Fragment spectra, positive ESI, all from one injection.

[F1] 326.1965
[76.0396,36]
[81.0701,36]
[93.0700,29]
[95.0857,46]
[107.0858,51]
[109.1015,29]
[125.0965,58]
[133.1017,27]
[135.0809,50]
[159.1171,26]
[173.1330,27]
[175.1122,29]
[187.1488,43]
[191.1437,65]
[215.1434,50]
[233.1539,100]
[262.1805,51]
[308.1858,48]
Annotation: Composition C17H28NO5+; not identified further. Estimated probability 0.98. Retention time: 172 s.
Annotated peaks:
- 76.0396 = C2H6NO2+
- 81.0701 = C6H9+
- 93.0700 = C7H9+
- 95.0857 = C7H11+
- 107.0858 = C8H11+
- 109.1015 = C8H13+
- 125.0965 = C8H13O+
- 133.1017 = C10H13+ loss of C7H15NO5
- 135.0809 = C9H11O+ loss of C8H17NO4
- 159.1171 = C12H15+ loss of C5H13NO5
- 173.1330 = C13H17+ loss of C4H11NO5
- 175.1122 = C12H15O+ loss of C5H13NO4
- 187.1488 = C14H19+ loss of C3H9NO5
- 191.1437 = C13H19O+ loss of C4H9NO4
- 215.1434 = C15H19O+ loss of C2H9NO4
- 233.1539 = C15H21O2+ loss of C2H7NO3
- 262.1805 = C16H24NO2+ loss of CH2O2 + H2O
- 308.1858 = C17H26NO4+ loss of H2O

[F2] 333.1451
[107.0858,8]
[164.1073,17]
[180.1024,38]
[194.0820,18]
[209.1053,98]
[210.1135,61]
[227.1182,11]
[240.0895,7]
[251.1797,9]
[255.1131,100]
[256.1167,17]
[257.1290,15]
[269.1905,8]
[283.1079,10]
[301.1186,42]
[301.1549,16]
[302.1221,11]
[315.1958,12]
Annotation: C17H21N2O5+; most likely C17H20N2O5 as [M+H]+. No structure assigned. Estimated probability 0.93. Retention time: 175 s.
Annotated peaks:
- 107.0858 = C8H11+
- 164.1073 = C10H14NO+ loss of C7H7NO4
- 180.1024 = C10H14NO2+ loss of C7H7NO3
- 194.0820 = C10H12NO3+ loss of C7H9NO2
- 209.1053 = C11H15NO3+•
- 210.1135 = C11H16NO3+ loss of C6H5NO2
- 227.1182 = C14H15N2O+ loss of C3H6O4
- 255.1131 = C15H15N2O2+ loss of C2H6O3
- 257.1290 = C15H17N2O2+ loss of C2H4O3
- 283.1079 = C16H15N2O3+ loss of CH6O2
- 301.1186 = C16H17N2O4+ loss of CH4O

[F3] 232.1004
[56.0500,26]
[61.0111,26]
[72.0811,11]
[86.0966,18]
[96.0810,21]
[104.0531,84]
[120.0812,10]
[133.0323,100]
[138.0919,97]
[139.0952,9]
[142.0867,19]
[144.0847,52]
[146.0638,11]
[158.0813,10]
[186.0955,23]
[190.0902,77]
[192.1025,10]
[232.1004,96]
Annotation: Tentative composition C10H18NO3S+. Class: Carboxylic acids and derivatives. Estimated probability 0.77. Retention time: 173 s.
Annotated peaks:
- 56.0500 = C3H6N+ loss of C7H12O3S
- 61.0111 = C2H5S+ loss of C8H13NO3
- 72.0811 = C4H10N+ loss of C6H8O3S
- 86.0966 = C5H12N+ loss of C5H6O3S
- 96.0810 = C6H10N+ loss of C4H8O3S
- 104.0531 = C4H10NS+ loss of C6H8O3
- 120.0812 = C8H10N+ loss of C2H8O3S
- 133.0323 = C5H9O2S+ loss of C5H9NO
- 138.0919 = C8H12NO+ loss of C2H6O2S
- 142.0867 = C7H12NO2+ loss of C3H6OS
- 144.0847 = C7H14NS+ loss of C3H4O3
- 146.0638 = C6H12NOS+ loss of C4H6O2
- 158.0813 = C7H12NO3+ loss of C3H6S
- 186.0955 = C9H16NOS+ loss of CH2O2
- 190.0902 = C8H16NO2S+ loss of C2H2O
- 232.1004 = precursor
Chance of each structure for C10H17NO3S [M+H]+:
- CSCCC(NC(C)=CC(C)=O)C(=O)O (in silico) 19%
- other 81%

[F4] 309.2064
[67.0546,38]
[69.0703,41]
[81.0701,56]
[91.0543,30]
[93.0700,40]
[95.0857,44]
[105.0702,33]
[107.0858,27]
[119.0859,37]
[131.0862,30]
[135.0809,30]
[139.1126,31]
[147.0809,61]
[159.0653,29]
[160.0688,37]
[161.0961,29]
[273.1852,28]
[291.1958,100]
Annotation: Composition C18H29O4+; not identified further. Estimated probability 1.00. Retention time: 180 s.
Annotated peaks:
- 67.0546 = C5H7+
- 69.0703 = C5H9+
- 81.0701 = C6H9+
- 91.0543 = C7H7+
- 93.0700 = C7H9+
- 95.0857 = C7H11+
- 105.0702 = C8H9+
- 107.0858 = C8H11+
- 119.0859 = C9H11+ loss of C9H18O4
- 131.0862 = C10H11+ loss of C8H18O4
- 135.0809 = C9H11O+ loss of C9H18O3
- 139.1126 = C9H15O+ loss of C9H14O3
- 147.0809 = C10H11O+ loss of C8H18O3
- 159.0653 = C7H11O4+ loss of C11H18
- 161.0961 = C11H13O+ loss of C7H16O3
- 273.1852 = C18H25O2+ loss of 2 H2O
- 291.1958 = C18H27O3+ loss of H2O

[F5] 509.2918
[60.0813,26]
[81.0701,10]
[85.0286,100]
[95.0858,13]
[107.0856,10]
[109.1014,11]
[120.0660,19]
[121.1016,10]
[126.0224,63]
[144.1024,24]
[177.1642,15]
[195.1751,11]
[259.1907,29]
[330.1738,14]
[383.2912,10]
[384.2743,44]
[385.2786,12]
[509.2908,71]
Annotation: C23H45N2O8S+; most likely C23H44N2O8S as [M+H]+. No structure assigned. Class: Fatty Acyls. Estimated probability 0.95. Retention time: 194 s.
Annotated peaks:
- 60.0813 = C3H10N+
- 81.0701 = C6H9+
- 85.0286 = C4H5O2+
- 95.0858 = C7H11+
- 107.0856 = C8H11+
- 109.1014 = C8H13+
- 120.0660 = C4H10NO3+
- 121.1016 = C9H13+
- 126.0224 = C2H8NO3S+
- 144.1024 = C7H14NO2+
- 177.1642 = C13H21+
- 195.1751 = C13H23O+
- 259.1907 = C14H27O4+
- 330.1738 = C16H28NO4S+ loss of C7H17NO4
- 383.2912 = C21H39N2O4+ loss of C2H6O4S
- 384.2743 = C21H38NO5+ loss of C2H7NO3S
- 509.2908 = precursor
Chance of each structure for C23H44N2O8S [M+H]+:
- C[N+](C)(C)CC(CC(=O)[O-])OC(=O)CCCCCCCCCCCCC(=O)NCCS(=O)(=O)O (in silico) 22%
- other 78%

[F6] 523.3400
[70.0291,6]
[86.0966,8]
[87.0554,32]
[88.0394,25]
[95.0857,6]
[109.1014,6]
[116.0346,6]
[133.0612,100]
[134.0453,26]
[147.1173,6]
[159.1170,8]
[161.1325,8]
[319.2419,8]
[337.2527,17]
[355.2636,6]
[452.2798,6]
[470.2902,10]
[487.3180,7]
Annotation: C28H47N2O7+; most likely C28H46N2O7 as [M+H]+. No structure assigned. Class: Steroids and steroid derivatives. Estimated probability 0.94. Retention time: 195 s.
Annotated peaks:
- 70.0291 = C3H4NO+
- 86.0966 = C5H12N+
- 87.0554 = C3H7N2O+
- 88.0394 = C3H6NO2+
- 95.0857 = C7H11+
- 109.1014 = C8H13+
- 116.0346 = C4H6NO3+
- 133.0612 = C4H9N2O3+
- 134.0453 = C4H8NO4+
- 147.1173 = C11H15+
- 159.1170 = C12H15+
- 161.1325 = C12H17+
- 355.2636 = C24H35O2+ loss of C4H12N2O5
- 452.2798 = C28H38NO4+ loss of H9NO3
- 470.2902 = C28H40NO5+ loss of 2 H2O + NH3
- 487.3180 = C28H43N2O5+ loss of 2 H2O

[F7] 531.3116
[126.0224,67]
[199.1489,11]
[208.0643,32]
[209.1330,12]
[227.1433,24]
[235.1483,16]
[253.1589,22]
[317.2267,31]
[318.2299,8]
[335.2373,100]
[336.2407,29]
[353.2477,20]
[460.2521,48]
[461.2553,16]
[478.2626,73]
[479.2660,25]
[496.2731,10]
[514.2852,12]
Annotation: C26H47N2O7S+; most likely C26H43NO7S as [M+NH4]+. No structure assigned. Class: Steroids and steroid derivatives. Estimated probability 0.96. Retention time: 173 s.
Annotated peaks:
- 126.0224 = C2H8NO3S+
- 199.1489 = C15H19+
- 208.0643 = C7H14NO4S+
- 227.1433 = C16H19O+
- 460.2521 = C26H38NO4S+ loss of H9NO3
- 478.2626 = C26H40NO5S+ loss of 2 H2O + NH3
- 496.2731 = C26H42NO6S+ loss of H2O + NH3
- 514.2852 = C26H44NO7S+ loss of NH3
Chance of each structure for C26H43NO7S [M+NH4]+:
- 7-oxo-taurodeoxycholate, CC(CCC(=O)NCCS(=O)(=O)O)C1CCC2C3C(=O)CC4CC(O)CCC4(C)C3CC(O)C12C 44%
- other 56%

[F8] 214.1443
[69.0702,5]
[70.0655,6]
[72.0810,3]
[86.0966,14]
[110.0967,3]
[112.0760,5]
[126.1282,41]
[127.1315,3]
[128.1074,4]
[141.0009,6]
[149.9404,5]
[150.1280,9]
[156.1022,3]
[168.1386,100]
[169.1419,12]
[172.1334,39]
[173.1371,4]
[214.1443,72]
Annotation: C11H20NO3+; most likely C11H19NO3 as [M+H]+. No structure assigned. Class: Carboxylic acids and derivatives. Estimated probability 0.96. Retention time: 200 s.
Annotated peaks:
- 69.0702 = C5H9+ loss of C6H11NO3
- 70.0655 = C4H8N+ loss of C7H12O3
- 86.0966 = C5H12N+ loss of C6H8O3
- 112.0760 = C6H10NO+ loss of C5H10O2
- 126.1282 = C8H16N+ loss of C3H4O3
- 150.1280 = C10H16N+ loss of CH2O2 + H2O
- 168.1386 = C10H18NO+ loss of CH2O2
- 172.1334 = C9H18NO2+ loss of C2H2O
- 214.1443 = precursor
Chance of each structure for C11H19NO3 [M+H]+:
- 4-methyl-2-[[(Z)-4-oxopent-2-en-2-yl]amino]pentanoic acid, CC(=O)C=C(C)NC(CC(C)C)C(=O)O 30%
- CCC(C)C(NC(C)=CC(C)=O)C(=O)O (in silico) 3%
- other 67%

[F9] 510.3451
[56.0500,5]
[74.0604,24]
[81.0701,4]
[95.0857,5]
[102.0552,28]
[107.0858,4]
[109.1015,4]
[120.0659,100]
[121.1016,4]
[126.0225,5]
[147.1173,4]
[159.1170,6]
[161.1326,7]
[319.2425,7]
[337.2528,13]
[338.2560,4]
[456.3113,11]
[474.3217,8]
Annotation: C28H48NO7+; most likely C28H47NO7 as [M+H]+. No structure assigned. Class: Steroids and steroid derivatives. Estimated probability 0.87. Retention time: 201 s.
Annotated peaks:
- 56.0500 = C3H6N+
- 74.0604 = C3H8NO+
- 81.0701 = C6H9+
- 95.0857 = C7H11+
- 102.0552 = C4H8NO2+
- 107.0858 = C8H11+
- 120.0659 = C4H10NO3+
- 121.1016 = C9H13+
- 147.1173 = C11H15+
- 159.1170 = C12H15+
- 161.1326 = C12H17+
- 456.3113 = C28H42NO4+ loss of 3 H2O
- 474.3217 = C28H44NO5+ loss of 2 H2O
Chance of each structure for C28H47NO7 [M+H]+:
- Thr-bMCA, CC(O)C(NC(=O)CCC(C)C1CCC2C3C(O)C(O)C4CC(O)CCC4(C)C3CCC12C)C(=O)O (in silico) 8%
- Thr-CA, CC(O)C(NC(=O)CCC(C)C1CCC2C3C(O)CC4CC(O)CCC4(C)C3CC(O)C12C)C(=O)O 5%
- other 87%

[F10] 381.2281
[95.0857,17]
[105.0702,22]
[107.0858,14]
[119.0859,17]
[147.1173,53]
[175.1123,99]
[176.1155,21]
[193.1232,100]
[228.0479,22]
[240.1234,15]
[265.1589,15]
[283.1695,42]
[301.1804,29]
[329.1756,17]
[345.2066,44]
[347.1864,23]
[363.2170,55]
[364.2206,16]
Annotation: Tentative composition C21H33O6+. Estimated probability 0.88. Retention time: 182 s.
Annotated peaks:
- 95.0857 = C7H11+
- 105.0702 = C8H9+
- 107.0858 = C8H11+
- 119.0859 = C9H11+
- 147.1173 = C11H15+
- 175.1123 = C12H15O+
- 193.1232 = C12H17O2+ loss of C9H16O4
- 265.1589 = C19H21O+ loss of C2H12O5
- 283.1695 = C19H23O2+ loss of C2H10O4
- 301.1804 = C19H25O3+ loss of C2H8O3
- 329.1756 = C20H25O4+ loss of CH8O2
- 345.2066 = C21H29O4+ loss of 2 H2O
- 347.1864 = C20H27O5+ loss of CH6O
- 363.2170 = C21H31O5+ loss of H2O

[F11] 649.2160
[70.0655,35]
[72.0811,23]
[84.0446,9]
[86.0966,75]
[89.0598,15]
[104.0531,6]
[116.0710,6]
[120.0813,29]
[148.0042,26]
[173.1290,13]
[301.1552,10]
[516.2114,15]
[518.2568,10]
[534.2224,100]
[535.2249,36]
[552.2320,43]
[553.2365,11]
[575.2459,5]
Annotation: Level 4: C22H42N4O14PS+. Retention time: 171 s.
Annotated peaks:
- 70.0655 = C4H8N+
- 72.0811 = C4H10N+
- 84.0446 = C4H6NO+
- 86.0966 = C5H12N+
- 89.0598 = C4H9O2+
- 104.0531 = C4H10NS+
- 116.0710 = C5H10NO2+
- 120.0813 = C8H10N+
- 173.1290 = C8H17N2O2+

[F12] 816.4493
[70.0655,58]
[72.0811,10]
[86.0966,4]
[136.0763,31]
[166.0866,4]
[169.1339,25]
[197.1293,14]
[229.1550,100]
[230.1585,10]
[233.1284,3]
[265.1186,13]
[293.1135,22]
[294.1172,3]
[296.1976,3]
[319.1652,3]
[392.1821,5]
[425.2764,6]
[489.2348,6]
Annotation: C40H62N7O11+; most likely C40H61N7O11 as [M+H]+. No structure assigned. Class: Carboxylic acids and derivatives. Estimated probability 0.91. Retention time: 176 s.
Annotated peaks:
- 70.0655 = C4H8N+
- 72.0811 = C4H10N+
- 86.0966 = C5H12N+
- 136.0763 = C8H10NO+
- 169.1339 = C9H17N2O+
- 197.1293 = C10H17N2O2+
- 229.1550 = C11H21N2O3+
- 265.1186 = C13H17N2O4+
- 293.1135 = C14H17N2O5+

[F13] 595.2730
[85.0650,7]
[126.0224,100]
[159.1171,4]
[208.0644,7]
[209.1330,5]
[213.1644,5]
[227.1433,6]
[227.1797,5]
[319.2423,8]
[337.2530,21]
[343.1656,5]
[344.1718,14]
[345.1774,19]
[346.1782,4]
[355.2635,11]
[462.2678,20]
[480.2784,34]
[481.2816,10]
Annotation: Composition C26H47N2O9S2+; not identified further. This ion alone may not settle the call. Estimated probability 0.97. Retention time: 200 s.
Annotated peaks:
- 85.0650 = C5H9O+
- 126.0224 = C2H8NO3S+
- 159.1171 = C12H15+
- 208.0644 = C7H14NO4S+
- 213.1644 = C16H21+
- 227.1433 = C16H19O+
- 227.1797 = C17H23+
- 345.1774 = C16H27NO7+•
- 355.2635 = C24H35O2+

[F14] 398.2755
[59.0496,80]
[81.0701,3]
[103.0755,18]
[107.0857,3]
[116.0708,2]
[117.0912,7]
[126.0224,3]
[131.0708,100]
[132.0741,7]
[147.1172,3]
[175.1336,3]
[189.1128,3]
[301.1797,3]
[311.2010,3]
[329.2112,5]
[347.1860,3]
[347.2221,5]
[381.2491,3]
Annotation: C18H40NO8+; most likely C18H36O8 as [M+NH4]+. No structure assigned. Class: Organooxygen compounds. Estimated probability 0.97. Retention time: 194 s.
Annotated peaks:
- 59.0496 = C3H7O+
- 103.0755 = C5H11O2+
- 117.0912 = C6H13O2+
- 131.0708 = C6H11O3+
Chance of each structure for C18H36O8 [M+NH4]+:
- CC(O)COC(C)COC(C)COC(C)COC(C)COC(C)C(=O)O (in silico) 20%
- CC(O)COC(C)COC(C)COC(C)C(=O)OC(C)COC(C)CO 3%
- other 77%

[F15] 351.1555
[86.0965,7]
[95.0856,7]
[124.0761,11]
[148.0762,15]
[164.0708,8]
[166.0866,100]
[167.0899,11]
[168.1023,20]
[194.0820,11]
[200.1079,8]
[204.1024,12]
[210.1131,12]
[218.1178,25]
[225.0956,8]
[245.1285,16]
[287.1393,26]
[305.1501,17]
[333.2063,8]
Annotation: Tentative composition C17H23N2O6+. Estimated probability 0.53. Retention time: 172 s.
Annotated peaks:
- 86.0965 = C5H12N+
- 95.0856 = C7H11+
- 124.0761 = C7H10NO+
- 148.0762 = C9H10NO+
- 164.0708 = C9H10NO2+ loss of C8H13NO4
- 166.0866 = C9H12NO2+ loss of C8H11NO4
- 168.1023 = C9H14NO2+ loss of C8H9NO4
- 194.0820 = C10H12NO3+ loss of C7H11NO3
- 200.1079 = C13H14NO+ loss of C4H9NO5
- 204.1024 = C12H14NO2+ loss of C5H9NO4
- 210.1131 = C11H16NO3+ loss of C6H7NO3
- 218.1178 = C13H16NO2+ loss of C4H7NO4
- 245.1285 = C14H17N2O2+ loss of C3H6O4
- 287.1393 = C16H19N2O3+ loss of CH2O2 + H2O
- 305.1501 = C16H21N2O4+ loss of CH2O2

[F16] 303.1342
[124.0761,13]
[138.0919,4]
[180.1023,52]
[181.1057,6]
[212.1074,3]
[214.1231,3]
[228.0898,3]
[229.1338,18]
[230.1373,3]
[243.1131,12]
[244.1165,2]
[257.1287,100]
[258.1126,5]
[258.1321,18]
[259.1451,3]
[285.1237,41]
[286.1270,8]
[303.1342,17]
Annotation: Composition C16H19N2O4+; not identified further. Estimated probability 0.99. Retention time: 178 s.
Annotated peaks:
- 124.0761 = C7H10NO+ loss of C9H9NO3
- 138.0919 = C8H12NO+ loss of C8H7NO3
- 180.1023 = C10H14NO2+ loss of C6H5NO2
- 229.1338 = C14H17N2O+ loss of C2H2O3
- 243.1131 = C14H15N2O2+ loss of C2H4O2
- 257.1287 = C15H17N2O2+ loss of CH2O2
- 258.1126 = C15H16NO3+ loss of CH3NO
- 285.1237 = C16H17N2O3+ loss of H2O
- 303.1342 = precursor

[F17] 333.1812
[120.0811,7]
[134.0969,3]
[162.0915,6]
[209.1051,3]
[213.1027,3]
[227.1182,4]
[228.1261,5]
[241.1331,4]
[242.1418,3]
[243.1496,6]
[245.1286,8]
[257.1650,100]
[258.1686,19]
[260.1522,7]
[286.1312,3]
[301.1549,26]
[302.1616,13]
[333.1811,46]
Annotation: C18H25N2O4+; most likely C18H24N2O4 as [M+H]+. No structure assigned. Estimated probability 0.98. Retention time: 195 s.
Annotated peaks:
- 120.0811 = C8H10N+
- 162.0915 = C10H12NO+ loss of C8H13NO3
- 243.1496 = C15H19N2O+ loss of C3H6O3
- 245.1286 = C14H17N2O2+ loss of C4H8O2
- 257.1650 = C16H21N2O+ loss of C2H4O3
- 301.1549 = C17H21N2O3+ loss of CH4O
- 302.1616 = C17H22N2O3+•
- 333.1811 = precursor

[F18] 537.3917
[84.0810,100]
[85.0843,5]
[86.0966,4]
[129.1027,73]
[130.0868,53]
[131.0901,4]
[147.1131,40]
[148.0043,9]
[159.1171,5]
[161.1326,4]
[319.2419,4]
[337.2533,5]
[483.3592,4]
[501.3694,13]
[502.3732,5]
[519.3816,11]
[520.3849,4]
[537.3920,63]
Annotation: C30H53N2O6+; most likely C30H52N2O6 as [M+H]+. No structure assigned. Class: Steroids and steroid derivatives. Estimated probability 0.98. Retention time: 181 s.
Annotated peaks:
- 84.0810 = C5H10N+
- 129.1027 = C6H13N2O+
- 130.0868 = C6H12NO2+
- 147.1131 = C6H15N2O2+
- 159.1171 = C12H15+
- 161.1326 = C12H17+
- 501.3694 = C30H49N2O4+ loss of 2 H2O
- 519.3816 = C30H51N2O5+ loss of H2O
- 537.3920 = precursor
Chance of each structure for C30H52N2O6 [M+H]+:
- Lys-bMCA, CC(CCC(=O)NC(CCCCN)C(=O)O)C1CCC2C3C(O)C(O)C4CC(O)CCC4(C)C3CCC12C (in silico) 7%
- Lys-CA, CC(CCC(=O)NC(CCCCN)C(=O)O)C1CCC2C3C(O)CC4CC(O)CCC4(C)C3CC(O)C12C 5%
- other 88%

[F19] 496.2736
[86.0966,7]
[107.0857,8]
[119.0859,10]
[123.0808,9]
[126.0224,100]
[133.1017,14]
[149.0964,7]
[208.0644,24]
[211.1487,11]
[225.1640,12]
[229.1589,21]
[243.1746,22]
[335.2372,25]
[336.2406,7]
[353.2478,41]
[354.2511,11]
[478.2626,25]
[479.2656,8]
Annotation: C26H42NO6S+; most likely C26H41NO6S as [M+H]+. No structure assigned. Class: Steroids and steroid derivatives. Estimated probability 0.81. Retention time: 169 s.
Annotated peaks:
- 86.0966 = C5H12N+
- 107.0857 = C8H11+
- 119.0859 = C9H11+
- 123.0808 = C8H11O+
- 126.0224 = C2H8NO3S+
- 133.1017 = C10H13+
- 149.0964 = C10H13O+
- 208.0644 = C7H14NO4S+
- 211.1487 = C16H19+
- 225.1640 = C17H21+
- 229.1589 = C16H21O+
- 243.1746 = C17H23O+
- 335.2372 = C24H31O+ loss of C2H11NO5S
- 353.2478 = C24H33O2+ loss of C2H9NO4S
- 478.2626 = C26H40NO5S+ loss of H2O
Chance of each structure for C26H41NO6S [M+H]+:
- CC(CCC(=O)NCCS(=O)(=O)O)C1CCC2C3CCC4CC(=O)CCC4(C)C3=CC(O)C12C (in silico) 12%
- CC(CCC(=O)NCCS(=O)(=O)O)C1CCC2C3CC(O)C4=CC(=O)CCC4(C)C3CCC12C (in silico) 4%
- other 84%

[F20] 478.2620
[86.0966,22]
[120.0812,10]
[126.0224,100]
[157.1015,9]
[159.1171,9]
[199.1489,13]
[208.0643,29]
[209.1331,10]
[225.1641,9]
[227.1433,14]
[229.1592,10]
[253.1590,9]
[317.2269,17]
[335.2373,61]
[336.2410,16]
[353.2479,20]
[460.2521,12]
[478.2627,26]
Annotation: Composition C26H40NO5S+; not identified further. Class: Steroids and steroid derivatives. Estimated probability 1.00. Retention time: 174 s.
Annotated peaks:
- 86.0966 = C5H12N+
- 120.0812 = C8H10N+
- 126.0224 = C2H8NO3S+
- 157.1015 = C12H13+
- 159.1171 = C12H15+
- 199.1489 = C15H19+
- 208.0643 = C7H14NO4S+
- 209.1331 = C16H17+
- 225.1641 = C17H21+
- 227.1433 = C16H19O+
- 229.1592 = C16H21O+
- 253.1590 = C18H21O+
- 317.2269 = C24H29+ loss of C2H11NO5S
- 335.2373 = C24H31O+ loss of C2H9NO4S
- 353.2479 = C24H33O2+ loss of C2H7NO3S
- 460.2521 = C26H38NO4S+ loss of H2O
- 478.2627 = precursor

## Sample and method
Organism: Mus musculus
Acquired on: Q Exactive
Preparation in this study: Fecal extracts analysed by untargeted LC-MS/MS on a Q Exactive; raw data converted to mzXML and processed with GNPS and MZmine feature detection.
Study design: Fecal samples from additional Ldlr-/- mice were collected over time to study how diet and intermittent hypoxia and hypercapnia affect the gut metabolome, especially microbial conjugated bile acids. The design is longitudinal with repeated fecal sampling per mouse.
Run details: material: feces
Title: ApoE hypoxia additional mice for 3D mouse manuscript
